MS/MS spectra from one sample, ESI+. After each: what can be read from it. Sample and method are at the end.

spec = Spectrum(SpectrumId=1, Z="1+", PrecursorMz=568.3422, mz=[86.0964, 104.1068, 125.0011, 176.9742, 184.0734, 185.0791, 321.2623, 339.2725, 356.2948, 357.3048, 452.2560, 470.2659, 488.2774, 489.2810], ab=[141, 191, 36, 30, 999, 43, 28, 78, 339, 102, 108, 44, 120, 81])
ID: Lipid: LPC 22:6 (C30H50NO7P, [M+H]+). Double-bond position and branching are not determined. Retention time: 236 s.
Peaks: m/z 86.0964 C5H12N+; m/z 104.1068 C5H14NO+; m/z 184.0734 C5H15NO4P+; m/z 356.2948 C24H38NO+; m/z 357.3048 C24H39NO+•; m/z 452.2560 C24H39NO5P+; m/z 470.2659 C24H41NO6P+ loss of C6H10O; m/z 488.2774 C24H43NO7P+ loss of C6H8

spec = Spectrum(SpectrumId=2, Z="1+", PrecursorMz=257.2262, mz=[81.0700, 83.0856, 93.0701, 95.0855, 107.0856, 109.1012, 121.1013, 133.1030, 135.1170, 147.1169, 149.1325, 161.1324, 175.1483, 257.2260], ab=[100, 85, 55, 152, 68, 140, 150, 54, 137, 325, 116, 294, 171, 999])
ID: Composition C19H29+; not identified further. Class: Steroids and steroid derivatives. Confidence 1.00. Retention time: 229 s.
Chance of each structure: Androstane-3,17-diol, CC12CCC3C(CCC4CC(O)CCC43C)C1CCC2O as [M+H-2H2O]+, p=15%; CC12CCCC1C1CC=C3CC(O)CCC3(C)C1CC2 as [M+H-H2O]+, p=9%; CC12CCCC=C1CCC1C2CCC2(C)C(O)CCC12 as [M+H-H2O]+, p=9%; not listed, p=67%
Peaks: m/z 81.0700 C6H9+; m/z 83.0856 C6H11+; m/z 93.0701 C7H9+; m/z 95.0855 C7H11+; m/z 107.0856 C8H11+; m/z 109.1012 C8H13+; m/z 121.1013 C9H13+; m/z 135.1170 C10H15+; m/z 147.1169 C11H15+; m/z 149.1325 C11H17+; m/z 161.1324 C12H17+ loss of C7H12; m/z 175.1483 C13H19+ loss of C6H10; m/z 257.2260 C19H29+ precursor

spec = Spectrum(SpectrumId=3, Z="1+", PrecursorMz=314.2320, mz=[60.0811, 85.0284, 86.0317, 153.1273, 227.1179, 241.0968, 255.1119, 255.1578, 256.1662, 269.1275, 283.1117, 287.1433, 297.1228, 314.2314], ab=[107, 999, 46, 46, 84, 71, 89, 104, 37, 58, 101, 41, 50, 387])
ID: Fragments are those of a acylcarnitine. Mass fits CAR 10:1, C17H31NO4, as [M+H]+. The chain is known only by its carbons and double bonds. Retention time: 210 s.
Peaks: m/z 60.0811 C3H10N+; m/z 85.0284 C4H5O2+; m/z 153.1273 C10H17O+; m/z 255.1578 C14H23O4+ loss of C3H9N; m/z 314.2314 C17H32NO4+ precursor

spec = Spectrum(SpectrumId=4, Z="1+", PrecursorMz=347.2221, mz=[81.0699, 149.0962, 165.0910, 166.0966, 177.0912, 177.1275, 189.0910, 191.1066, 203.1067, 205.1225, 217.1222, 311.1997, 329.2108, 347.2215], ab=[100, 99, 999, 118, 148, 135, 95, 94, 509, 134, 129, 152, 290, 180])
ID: Composition C21H31O4+; not identified further. Confidence 1.00. Retention time: 238 s.
Peaks: m/z 81.0699 C6H9+; m/z 149.0962 C10H13O+; m/z 165.0910 C10H13O2+; m/z 177.0912 C11H13O2+; m/z 177.1275 C12H17O+; m/z 189.0910 C12H13O2+; m/z 191.1066 C12H15O2+; m/z 203.1067 C13H15O2+; m/z 205.1225 C13H17O2+; m/z 217.1222 C14H17O2+; m/z 311.1997 C21H27O2+ loss of 2 H2O; m/z 329.2108 C21H29O3+ loss of H2O; m/z 347.2215 C21H31O4+ precursor

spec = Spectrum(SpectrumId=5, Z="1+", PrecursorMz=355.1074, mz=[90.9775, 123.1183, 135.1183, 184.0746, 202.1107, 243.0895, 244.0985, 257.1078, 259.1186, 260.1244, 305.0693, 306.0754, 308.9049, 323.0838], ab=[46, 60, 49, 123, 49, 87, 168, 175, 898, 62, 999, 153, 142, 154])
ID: Likely formula C14H18N4O5S ([M+H]+, ion C14H19N4O5S+). Confidence 0.93. Retention time: 206 s.
Peaks: m/z 243.0895 C9H15N4O2S+; m/z 259.1186 C13H15N4O2+ loss of CH4O3S; m/z 305.0693 C13H13N4O3S+ loss of CH6O2

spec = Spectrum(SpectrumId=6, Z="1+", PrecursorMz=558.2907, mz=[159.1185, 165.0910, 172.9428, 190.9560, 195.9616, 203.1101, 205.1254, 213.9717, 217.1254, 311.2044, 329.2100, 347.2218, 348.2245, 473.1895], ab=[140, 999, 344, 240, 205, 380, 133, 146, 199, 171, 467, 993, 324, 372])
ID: Composition C27H44NO11+; not identified further. Confidence 0.97. Retention time: 239 s.
Peaks: m/z 165.0910 C10H13O2+; m/z 311.2044 C14H31O7+; m/z 329.2100 C21H29O3+; m/z 347.2218 C21H31O4+; m/z 473.1895 C21H31NO11+•

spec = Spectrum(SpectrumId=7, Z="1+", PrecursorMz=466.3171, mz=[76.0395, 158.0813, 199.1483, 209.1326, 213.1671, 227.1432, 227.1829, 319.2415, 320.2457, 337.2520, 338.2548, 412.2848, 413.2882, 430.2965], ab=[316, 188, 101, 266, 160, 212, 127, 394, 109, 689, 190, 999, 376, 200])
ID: C26H43NO6, seen as [M+H]+. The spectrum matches glycocholic acid, CC(CCC(=O)NCC(=O)O)C1CCC2C3C(O)CC4CC(O)CCC4(C)C3CC(O)C12C (MSI level 2). Compound class: Lipids and lipid-like molecules / Steroids and steroid derivatives. Retention time: 232 s.
Peaks: m/z 76.0395 C2H6NO2+; m/z 158.0813 C7H12NO3+ (*C(C)CCC(=O)NCC(=O)O); m/z 199.1483 C15H19+; m/z 209.1326 C16H17+; m/z 227.1432 C16H19O+; m/z 319.2415 C24H31+; m/z 337.2520 C24H33O+; m/z 412.2848 C26H38NO3+ loss of 3 H2O; m/z 430.2965 C26H40NO4+ loss of 2 H2O

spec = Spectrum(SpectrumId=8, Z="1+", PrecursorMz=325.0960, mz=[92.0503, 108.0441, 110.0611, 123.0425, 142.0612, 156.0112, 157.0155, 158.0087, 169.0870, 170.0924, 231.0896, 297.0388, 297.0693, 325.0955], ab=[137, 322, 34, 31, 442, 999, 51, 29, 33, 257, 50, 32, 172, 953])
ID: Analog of sulfacytine (CCn1ccc(NS(=O)(=O)c2ccc(N)cc2)nc1=O); mass difference +30.0106, +CH2O. So [M+H]+ of C13H16N4O4S. Treat the relationship as a lead only. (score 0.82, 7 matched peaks). Retention time: 204 s.
Peaks: m/z 92.0503 C6H6N+; m/z 108.0441 C6H6NO+; m/z 142.0612 C5H8N3O2+; m/z 156.0112 C6H6NO2S+; m/z 170.0924 C7H12N3O2+; m/z 325.0955 C13H17N4O4S+ precursor

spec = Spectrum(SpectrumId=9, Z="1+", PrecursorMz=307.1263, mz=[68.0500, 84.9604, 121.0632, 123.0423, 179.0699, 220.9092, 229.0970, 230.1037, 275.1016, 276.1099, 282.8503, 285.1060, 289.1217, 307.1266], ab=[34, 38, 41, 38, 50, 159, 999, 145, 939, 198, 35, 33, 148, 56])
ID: Likely formula C15H18N2O5 ([M+H]+, ion C15H19N2O5+). Confidence 0.91. Retention time: 213 s.
Peaks: m/z 179.0699 C10H11O3+; m/z 229.0970 C13H13N2O2+ loss of C2H6O3; m/z 230.1037 C10H16NO5+ loss of C5H3N; m/z 275.1016 C14H15N2O4+ loss of CH4O; m/z 276.1099 C14H16N2O4+•; m/z 307.1266 C15H19N2O5+ precursor

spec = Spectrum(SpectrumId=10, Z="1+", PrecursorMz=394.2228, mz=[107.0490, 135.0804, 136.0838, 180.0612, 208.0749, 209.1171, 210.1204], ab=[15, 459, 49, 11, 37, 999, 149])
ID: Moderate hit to Bisphenol A bis(2,3-dihydroxypropyl) ether, CC(C)(c1ccc(OCC(O)CO)cc1)c1ccc(OCC(O)CO)cc1; C21H28O6 as [M+NH4]+. The formula is firmer than the structure. Belongs to Benzenoids / Benzene and substituted derivatives. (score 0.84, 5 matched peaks). Retention time: 200 s.
Peaks: m/z 107.0490 C7H7O+; m/z 135.0804 C9H11O+; m/z 209.1171 C12H17O3+

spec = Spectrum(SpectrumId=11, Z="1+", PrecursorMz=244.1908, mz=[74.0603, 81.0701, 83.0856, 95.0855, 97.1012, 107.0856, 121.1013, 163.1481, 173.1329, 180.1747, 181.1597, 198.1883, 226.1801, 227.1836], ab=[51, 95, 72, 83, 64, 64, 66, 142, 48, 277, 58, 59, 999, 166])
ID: Likely formula C13H25NO3 ([M+H]+, ion C13H26NO3+). Class: Fatty Acyls. Confidence 0.98. Retention time: 217 s.
Chance of each structure for C13H25NO3 [M+H]+: 13-amino-13-oxotridecanoic acid, NC(=O)CCCCCCCCCCCC(=O)O (in silico), p=21%; not listed, p=79%
Peaks: m/z 74.0603 C3H8NO+; m/z 81.0701 C6H9+; m/z 83.0856 C6H11+; m/z 95.0855 C7H11+; m/z 97.1012 C7H13+; m/z 107.0856 C8H11+; m/z 121.1013 C9H13+; m/z 163.1481 C12H19+ loss of CH7NO3; m/z 173.1329 C13H17+ loss of H9NO3; m/z 180.1747 C12H22N+ loss of CH2O2 + H2O; m/z 181.1597 C12H21O+ loss of CH5NO2; m/z 226.1801 C13H24NO2+ loss of H2O

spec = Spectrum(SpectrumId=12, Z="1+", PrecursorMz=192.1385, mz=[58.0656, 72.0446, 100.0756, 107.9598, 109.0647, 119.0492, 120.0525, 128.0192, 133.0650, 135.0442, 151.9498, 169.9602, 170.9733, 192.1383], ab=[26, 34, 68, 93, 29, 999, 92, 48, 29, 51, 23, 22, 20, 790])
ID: Composition C12H18NO+; not identified further. Class: Benzene and substituted derivatives. Confidence 1.00. Retention time: 225 s.
Peaks: m/z 100.0756 C5H10NO+ loss of C7H8; m/z 119.0492 C8H7O+ loss of C4H11N; m/z 192.1383 C12H18NO+ precursor

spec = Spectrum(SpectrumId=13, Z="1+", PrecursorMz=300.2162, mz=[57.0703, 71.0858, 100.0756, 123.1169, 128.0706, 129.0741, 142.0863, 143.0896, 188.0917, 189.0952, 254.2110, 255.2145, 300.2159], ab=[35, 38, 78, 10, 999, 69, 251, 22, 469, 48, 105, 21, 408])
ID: Likely formula C16H29NO4 ([M+H]+, ion C16H30NO4+). Class: Carboxylic acids and derivatives. Confidence 0.99. Retention time: 213 s.
Chance of each structure for C16H29NO4 [M+H]+: 4-(2-ethylhexoxy)-4-oxo-2-pyrrolidin-1-ylbutanoic acid, CCCCC(CC)COC(=O)CC(C(=O)O)N1CCCC1, p=22%; CCCCC(CC)COC(=O)CCN1CCCC1C(=O)O (in silico), p=8%; not listed, p=70%
Peaks: m/z 100.0756 C5H10NO+; m/z 128.0706 C6H10NO2+; m/z 142.0863 C7H12NO2+; m/z 188.0917 C8H14NO4+; m/z 254.2110 C15H28NO2+ loss of CH2O2; m/z 300.2159 C16H30NO4+ precursor

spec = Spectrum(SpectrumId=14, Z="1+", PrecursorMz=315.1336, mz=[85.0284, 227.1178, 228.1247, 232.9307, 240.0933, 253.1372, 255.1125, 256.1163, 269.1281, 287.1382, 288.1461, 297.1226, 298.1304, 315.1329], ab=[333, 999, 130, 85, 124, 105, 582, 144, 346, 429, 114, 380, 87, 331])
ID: Likely formula C17H18N2O4 ([M+H]+, ion C17H19N2O4+). Confidence 0.72. Retention time: 217 s.
Chance of each structure for C17H18N2O4 [M+H]+: C=CC1=C(C)C(=O)NC1=Cc1[nH]c(C=O)c(CCC(=O)O)c1C, p=12%; C=CC1=C(C)C(=Cc2[nH]c(C=O)c(CCC(=O)O)c2C)NC1=O, p=11%; not listed, p=77%
Peaks: m/z 85.0284 C4H5O2+; m/z 227.1178 C14H15N2O+ loss of C3H4O3; m/z 228.1247 C14H16N2O+•; m/z 255.1125 C15H15N2O2+ loss of C2H4O2; m/z 269.1281 C16H17N2O2+ loss of CH2O2; m/z 287.1382 C16H19N2O3+ loss of CO; m/z 297.1226 C17H17N2O3+ loss of H2O; m/z 315.1329 C17H19N2O4+ precursor

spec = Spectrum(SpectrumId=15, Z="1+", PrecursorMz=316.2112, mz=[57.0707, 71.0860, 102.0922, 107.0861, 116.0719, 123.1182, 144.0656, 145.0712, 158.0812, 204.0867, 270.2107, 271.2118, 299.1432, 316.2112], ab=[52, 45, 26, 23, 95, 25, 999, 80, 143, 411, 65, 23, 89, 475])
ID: Likely formula C16H29NO5 ([M+H]+, ion C16H30NO5+). Class: Carboxylic acids and derivatives. Confidence 0.98. Retention time: 202 s.
Peaks: m/z 57.0707 C4H9+; m/z 71.0860 C5H11+; m/z 144.0656 C6H10NO3+; m/z 158.0812 C7H12NO3+; m/z 204.0867 C8H14NO5+; m/z 316.2112 C16H30NO5+ precursor

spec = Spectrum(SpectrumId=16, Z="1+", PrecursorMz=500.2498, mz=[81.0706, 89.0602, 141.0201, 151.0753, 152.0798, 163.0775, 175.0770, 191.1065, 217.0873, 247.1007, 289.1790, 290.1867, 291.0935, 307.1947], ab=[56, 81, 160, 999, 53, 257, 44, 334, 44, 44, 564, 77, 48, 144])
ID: Likely formula C24H34O10 ([M+NH4]+, ion C24H38NO10+). Confidence 0.97. Retention time: 216 s.
Peaks: m/z 81.0706 C6H9+; m/z 89.0602 C4H9O2+; m/z 151.0753 C9H11O2+; m/z 191.1065 C12H15O2+; m/z 289.1790 C18H25O3+; m/z 307.1947 C21H25NO+•

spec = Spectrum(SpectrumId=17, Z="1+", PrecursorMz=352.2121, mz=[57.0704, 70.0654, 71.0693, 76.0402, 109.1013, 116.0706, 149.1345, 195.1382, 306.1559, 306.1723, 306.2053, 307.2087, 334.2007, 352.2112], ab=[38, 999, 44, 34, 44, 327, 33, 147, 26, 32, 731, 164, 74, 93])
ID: Likely formula C19H29NO5 ([M+H]+, ion C19H30NO5+). Class: Carboxylic acids and derivatives. Confidence 0.97. Retention time: 234 s.
Peaks: m/z 70.0654 C4H8N+; m/z 109.1013 C8H13+; m/z 116.0706 C5H10NO2+; m/z 195.1382 C12H19O2+; m/z 306.2053 C18H28NO3+ loss of CH2O2; m/z 334.2007 C19H28NO4+ loss of H2O; m/z 352.2112 C19H30NO5+ precursor

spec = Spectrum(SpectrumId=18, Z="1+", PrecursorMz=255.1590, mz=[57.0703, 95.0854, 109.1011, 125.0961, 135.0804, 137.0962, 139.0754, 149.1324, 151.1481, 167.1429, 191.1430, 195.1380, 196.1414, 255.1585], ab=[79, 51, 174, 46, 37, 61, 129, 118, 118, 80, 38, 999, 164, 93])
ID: Likely formula C14H22O4 ([M+H]+, ion C14H23O4+). Confidence 0.91. Retention time: 243 s.
Peaks: m/z 57.0703 C4H9+; m/z 95.0854 C7H11+; m/z 109.1011 C8H13+; m/z 125.0961 C8H13O+; m/z 137.0962 C9H13O+; m/z 139.0754 C8H11O2+; m/z 149.1324 C11H17+; m/z 151.1481 C11H19+; m/z 167.1429 C11H19O+ loss of C3H4O3; m/z 195.1380 C12H19O2+ loss of C2H4O2; m/z 255.1585 C14H23O4+ precursor

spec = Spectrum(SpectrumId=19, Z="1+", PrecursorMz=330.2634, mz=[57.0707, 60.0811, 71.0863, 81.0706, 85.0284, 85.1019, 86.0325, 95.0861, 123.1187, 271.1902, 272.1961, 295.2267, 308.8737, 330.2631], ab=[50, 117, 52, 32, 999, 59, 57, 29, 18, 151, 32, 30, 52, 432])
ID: CAR 11:0, C18H35NO4, [M+H]+; acylcarnitine by its class-specific fragments. Retention time: 239 s.
Peaks: m/z 57.0707 C4H9+; m/z 60.0811 C3H10N+; m/z 71.0863 C5H11+; m/z 85.0284 C4H5O2+; m/z 85.1019 C6H13+; m/z 271.1902 C15H27O4+ loss of C3H9N; m/z 330.2631 C18H36NO4+ precursor

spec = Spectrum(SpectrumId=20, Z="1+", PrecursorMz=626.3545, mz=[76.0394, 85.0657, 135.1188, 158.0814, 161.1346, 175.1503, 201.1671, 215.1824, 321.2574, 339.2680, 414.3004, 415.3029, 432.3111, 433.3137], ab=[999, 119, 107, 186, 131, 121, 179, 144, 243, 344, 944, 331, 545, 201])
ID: Likely formula C32H51NO11 ([M+H]+, ion C32H52NO11+). Class: Steroids and steroid derivatives. Confidence 0.95. Retention time: 232 s.
Chance of each structure for C32H51NO11 [M+H]+: Glycochenodeoxycholic acid 3-glucuronide, CC(CCC(=O)NCC(=O)O)C1CCC2C3C(O)CC4CC(OC5OC(C(=O)O)C(O)C(O)C5O)CCC4(C)C3CCC12C, p=17%; CC(CCC(=O)NCC(=O)O)C1CCC2C3CCC4CC(OC5OC(C(=O)O)C(O)C(O)C5O)CCC4(C)C3CC(O)C12C (in silico), p=12%; not listed, p=71%
Peaks: m/z 76.0394 C2H6NO2+; m/z 85.0657 C5H9O+; m/z 158.0814 C7H12NO3+; m/z 321.2574 C24H33+; m/z 339.2680 C24H35O+; m/z 414.3004 C26H40NO3+; m/z 432.3111 C26H42NO4+

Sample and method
Organism: Homo sapiens
Acquired on: Q Exactive
Preparation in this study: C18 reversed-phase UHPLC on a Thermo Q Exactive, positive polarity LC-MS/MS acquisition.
Material: blood plasma
Method: C18 RP-UHPLC, positive mode, Q Exactive
Project: ONR HumanStudy
